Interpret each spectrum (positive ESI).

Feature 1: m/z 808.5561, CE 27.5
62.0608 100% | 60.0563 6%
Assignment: No annotation.

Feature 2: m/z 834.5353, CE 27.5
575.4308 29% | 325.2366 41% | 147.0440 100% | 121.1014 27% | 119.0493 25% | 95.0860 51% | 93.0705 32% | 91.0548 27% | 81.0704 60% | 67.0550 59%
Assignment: Likely formula C46H72O12 ([M+NH4]+, ion C46H76NO12+).
Annotated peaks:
  67.0550 C5H7+
  81.0704 C6H9+
  91.0548 C7H7+
  93.0705 C7H9+
  95.0860 C7H11+
  119.0493 C8H7O+
  121.1014 C9H13+
  147.0440 C9H7O2+
  575.4308 C35H59O6+

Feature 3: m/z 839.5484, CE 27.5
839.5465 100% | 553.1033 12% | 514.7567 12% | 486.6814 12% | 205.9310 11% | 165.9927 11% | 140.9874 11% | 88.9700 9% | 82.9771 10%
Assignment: No annotation.

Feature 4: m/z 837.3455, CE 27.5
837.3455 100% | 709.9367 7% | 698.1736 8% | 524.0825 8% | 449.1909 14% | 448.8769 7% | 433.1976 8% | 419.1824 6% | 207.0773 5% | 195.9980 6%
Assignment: Unknown.

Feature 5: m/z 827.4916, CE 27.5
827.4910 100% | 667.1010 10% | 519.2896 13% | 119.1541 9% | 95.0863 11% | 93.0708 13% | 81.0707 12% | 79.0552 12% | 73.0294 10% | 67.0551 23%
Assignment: No annotation.

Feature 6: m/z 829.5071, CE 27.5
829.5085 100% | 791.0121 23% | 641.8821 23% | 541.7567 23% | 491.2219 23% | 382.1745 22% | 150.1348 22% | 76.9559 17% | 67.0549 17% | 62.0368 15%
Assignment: Not annotated.

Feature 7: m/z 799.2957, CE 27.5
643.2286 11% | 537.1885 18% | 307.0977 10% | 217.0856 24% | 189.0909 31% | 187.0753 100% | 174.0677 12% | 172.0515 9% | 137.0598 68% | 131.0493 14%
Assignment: Unassigned.

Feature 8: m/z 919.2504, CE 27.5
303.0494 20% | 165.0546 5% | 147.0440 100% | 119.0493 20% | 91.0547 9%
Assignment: The ion is C42H47O23+.
Annotated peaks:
  91.0547 C7H7+
  119.0493 C8H7O+
  147.0440 C9H7O2+
  165.0546 C9H9O3+
  303.0494 C15H11O7+

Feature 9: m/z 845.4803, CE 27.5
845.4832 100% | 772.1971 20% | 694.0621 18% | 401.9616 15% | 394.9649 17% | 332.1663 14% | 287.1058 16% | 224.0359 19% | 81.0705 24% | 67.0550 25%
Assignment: No confident match or formula.

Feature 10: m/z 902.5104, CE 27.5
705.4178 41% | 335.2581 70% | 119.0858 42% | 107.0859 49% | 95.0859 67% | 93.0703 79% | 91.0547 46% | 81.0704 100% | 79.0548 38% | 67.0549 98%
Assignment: The ion is C45H76NO17+.
Annotated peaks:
  67.0549 C5H7+
  79.0548 C6H7+
  81.0704 C6H9+
  91.0547 C7H7+
  93.0703 C7H9+
  95.0859 C7H11+
  107.0859 C8H11+
  119.0858 C9H11+
  335.2581 C21H35O3+

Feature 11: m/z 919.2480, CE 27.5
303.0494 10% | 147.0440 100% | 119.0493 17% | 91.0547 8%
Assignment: The ion is C42H47O23+.
Annotated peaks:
  91.0547 C7H7+
  119.0493 C8H7O+
  147.0440 C9H7O2+
  303.0494 C15H11O7+

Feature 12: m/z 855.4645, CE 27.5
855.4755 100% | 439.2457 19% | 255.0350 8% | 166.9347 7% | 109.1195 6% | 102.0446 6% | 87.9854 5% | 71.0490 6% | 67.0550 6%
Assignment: No annotation.

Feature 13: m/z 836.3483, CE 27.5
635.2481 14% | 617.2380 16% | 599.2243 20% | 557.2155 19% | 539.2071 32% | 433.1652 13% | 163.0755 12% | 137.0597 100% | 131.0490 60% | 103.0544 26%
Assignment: Likely formula C44H50O15 ([M+NH4]+, ion C44H54NO15+).
Annotated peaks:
  103.0544 C8H7+
  131.0490 C9H7O+
  137.0597 C8H9O2+
  163.0755 C10H11O2+
  433.1652 C26H25O6+
  539.2071 C33H31O7+
  617.2380 C35H37O10+
  635.2481 C35H39O11+

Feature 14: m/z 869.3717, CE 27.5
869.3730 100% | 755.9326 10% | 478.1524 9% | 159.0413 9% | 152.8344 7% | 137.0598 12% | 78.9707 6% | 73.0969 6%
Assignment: No annotation.

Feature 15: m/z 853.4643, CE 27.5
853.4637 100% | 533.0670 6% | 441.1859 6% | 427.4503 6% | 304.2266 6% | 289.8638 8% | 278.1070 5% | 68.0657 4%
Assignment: Not annotated.

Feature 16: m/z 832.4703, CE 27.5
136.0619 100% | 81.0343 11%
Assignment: Unassigned.

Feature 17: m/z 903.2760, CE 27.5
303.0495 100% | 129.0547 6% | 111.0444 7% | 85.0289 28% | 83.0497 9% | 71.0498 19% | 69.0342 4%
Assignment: [M+H]+ of C39H50O24: CC1OC(OCC2OC(Oc3c(-c4ccc(O)cc4)oc4cc(OC5OC(CO)C(O)C(O)C5OC5OC(C)C(O)C(O)C5O)cc(O)c4c3=O)C(O)C(O)C2O)C(O)C(O)C1O, or an isomer much like it.
Annotated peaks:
  69.0342 C4H5O+
  71.0498 C4H7O+
  83.0497 C5H7O+
  85.0289 C4H5O2+
  111.0444 C6H7O2+
  129.0547 C6H9O3+
  303.0495 C15H11O7+

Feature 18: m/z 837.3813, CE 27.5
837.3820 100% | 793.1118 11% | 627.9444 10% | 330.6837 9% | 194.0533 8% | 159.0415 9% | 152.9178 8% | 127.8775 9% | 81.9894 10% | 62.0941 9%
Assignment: No confident match or formula.

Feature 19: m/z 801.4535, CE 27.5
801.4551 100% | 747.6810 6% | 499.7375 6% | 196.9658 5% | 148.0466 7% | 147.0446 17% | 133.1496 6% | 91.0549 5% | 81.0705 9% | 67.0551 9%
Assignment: No confident match or formula.

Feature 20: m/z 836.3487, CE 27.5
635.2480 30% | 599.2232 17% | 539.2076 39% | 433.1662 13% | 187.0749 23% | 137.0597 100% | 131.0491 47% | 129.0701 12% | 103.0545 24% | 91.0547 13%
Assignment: Likely formula C44H50O15 ([M+NH4]+, ion C44H54NO15+).
Annotated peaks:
  91.0547 C7H7+
  103.0545 C8H7+
  129.0701 C10H9+
  131.0491 C9H7O+
  137.0597 C8H9O2+
  187.0749 C12H11O2+
  433.1662 C26H25O6+
  539.2076 C33H31O7+
  599.2232 C27H37NO14+•
  635.2480 C35H39O11+

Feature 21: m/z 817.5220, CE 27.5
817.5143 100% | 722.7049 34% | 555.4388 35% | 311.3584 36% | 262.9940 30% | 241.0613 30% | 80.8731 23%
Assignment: Unknown.

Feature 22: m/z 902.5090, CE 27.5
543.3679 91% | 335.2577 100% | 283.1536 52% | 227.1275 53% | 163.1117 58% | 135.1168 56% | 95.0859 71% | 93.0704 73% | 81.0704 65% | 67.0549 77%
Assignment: Likely formula C45H72O17 ([M+NH4]+, ion C45H76NO17+).
Annotated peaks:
  67.0549 C5H7+
  81.0704 C6H9+
  93.0704 C7H9+
  95.0859 C7H11+
  135.1168 C10H15+
  163.1117 C11H15O+
  227.1275 C12H19O4+
  283.1536 C15H23O5+
  335.2577 C21H35O3+
  543.3679 C33H51O6+

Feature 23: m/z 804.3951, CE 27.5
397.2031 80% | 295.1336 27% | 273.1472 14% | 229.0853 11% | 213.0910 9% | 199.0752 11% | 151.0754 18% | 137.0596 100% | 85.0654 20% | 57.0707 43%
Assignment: Unassigned.

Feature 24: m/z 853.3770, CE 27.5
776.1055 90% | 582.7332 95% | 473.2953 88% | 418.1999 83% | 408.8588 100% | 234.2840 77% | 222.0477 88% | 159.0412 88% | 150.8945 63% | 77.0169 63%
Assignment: No annotation.

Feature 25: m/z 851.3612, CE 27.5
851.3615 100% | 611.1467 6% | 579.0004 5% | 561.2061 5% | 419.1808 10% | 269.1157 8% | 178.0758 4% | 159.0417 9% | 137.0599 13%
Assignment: No confident match or formula.

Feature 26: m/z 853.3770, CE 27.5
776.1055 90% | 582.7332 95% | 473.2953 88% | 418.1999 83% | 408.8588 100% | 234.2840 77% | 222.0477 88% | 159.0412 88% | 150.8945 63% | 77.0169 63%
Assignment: No annotation.

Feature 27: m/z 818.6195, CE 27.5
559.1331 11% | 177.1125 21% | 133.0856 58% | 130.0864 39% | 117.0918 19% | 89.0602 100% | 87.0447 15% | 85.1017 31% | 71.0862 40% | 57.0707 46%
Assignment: The ion is C41H88NO14+.
Annotated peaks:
  57.0707 C4H9+
  71.0862 C5H11+
  85.1017 C6H13+
  87.0447 C4H7O2+
  89.0602 C4H9O2+
  117.0918 C6H13O2+
  133.0856 C6H13O3+
  177.1125 C8H17O4+

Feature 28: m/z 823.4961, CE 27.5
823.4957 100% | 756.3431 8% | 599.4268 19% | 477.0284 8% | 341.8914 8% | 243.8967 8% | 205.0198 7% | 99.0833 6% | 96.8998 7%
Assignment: No annotation.

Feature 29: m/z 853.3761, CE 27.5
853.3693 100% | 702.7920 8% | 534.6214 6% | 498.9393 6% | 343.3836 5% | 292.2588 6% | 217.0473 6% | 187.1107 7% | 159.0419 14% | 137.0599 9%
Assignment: No confident match or formula.

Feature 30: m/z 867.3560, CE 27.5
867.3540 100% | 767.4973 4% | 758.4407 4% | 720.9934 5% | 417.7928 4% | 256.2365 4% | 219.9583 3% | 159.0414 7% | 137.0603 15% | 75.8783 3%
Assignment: No annotation.

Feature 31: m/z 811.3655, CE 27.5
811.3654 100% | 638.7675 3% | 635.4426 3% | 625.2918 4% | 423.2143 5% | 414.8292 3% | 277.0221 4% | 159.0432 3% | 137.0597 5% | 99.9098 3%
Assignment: Unassigned.

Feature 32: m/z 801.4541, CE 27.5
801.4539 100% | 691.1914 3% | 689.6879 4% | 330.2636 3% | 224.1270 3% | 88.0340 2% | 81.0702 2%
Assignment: Unassigned.

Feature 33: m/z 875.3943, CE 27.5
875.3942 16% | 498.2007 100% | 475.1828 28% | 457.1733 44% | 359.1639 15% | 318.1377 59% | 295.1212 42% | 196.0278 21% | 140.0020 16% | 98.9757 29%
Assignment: Unknown.

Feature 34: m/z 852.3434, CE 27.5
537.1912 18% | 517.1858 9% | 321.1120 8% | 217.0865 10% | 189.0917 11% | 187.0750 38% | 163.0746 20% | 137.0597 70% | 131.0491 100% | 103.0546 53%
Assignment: Unknown.

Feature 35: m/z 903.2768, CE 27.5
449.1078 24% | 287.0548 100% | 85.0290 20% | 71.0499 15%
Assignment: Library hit: CC1OC(OCC2OC(Oc3c(-c4ccc(O)cc4)oc4cc(OC5OC(CO)C(O)C(O)C5OC5OC(C)C(O)C(O)C5O)cc(O)c4c3=O)C(O)C(O)C2O)C(O)C(O)C1O; C39H50O24; [M+H]+. Regioisomers cannot be ruled out by MS2.
Annotated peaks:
  71.0499 C4H7O+
  85.0290 C4H5O2+
  287.0548 C15H11O6+
  449.1078 C21H21O11+

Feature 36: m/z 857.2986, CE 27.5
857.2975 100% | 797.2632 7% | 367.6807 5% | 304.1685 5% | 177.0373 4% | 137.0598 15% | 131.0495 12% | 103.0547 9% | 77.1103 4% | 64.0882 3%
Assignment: No annotation.

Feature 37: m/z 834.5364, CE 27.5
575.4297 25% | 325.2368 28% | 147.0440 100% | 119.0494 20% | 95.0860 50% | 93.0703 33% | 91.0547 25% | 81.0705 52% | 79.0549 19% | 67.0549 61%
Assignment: Likely formula C46H72O12 ([M+NH4]+, ion C46H76NO12+).
Annotated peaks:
  67.0549 C5H7+
  79.0549 C6H7+
  81.0705 C6H9+
  91.0547 C7H7+
  93.0703 C7H9+
  95.0860 C7H11+
  119.0494 C8H7O+
  147.0440 C9H7O2+
  325.2368 C19H33O4+
  575.4297 C35H59O6+

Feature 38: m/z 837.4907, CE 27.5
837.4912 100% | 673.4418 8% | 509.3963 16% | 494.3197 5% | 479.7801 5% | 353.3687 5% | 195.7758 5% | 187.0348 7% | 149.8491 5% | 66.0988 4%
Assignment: No confident match or formula.

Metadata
Species named by the depositors: Ginkgo biloba
Acquired on: Q Exactive
Title: Reference metabolome of Ginkgo biloba, several tissues, redundant spectra removed
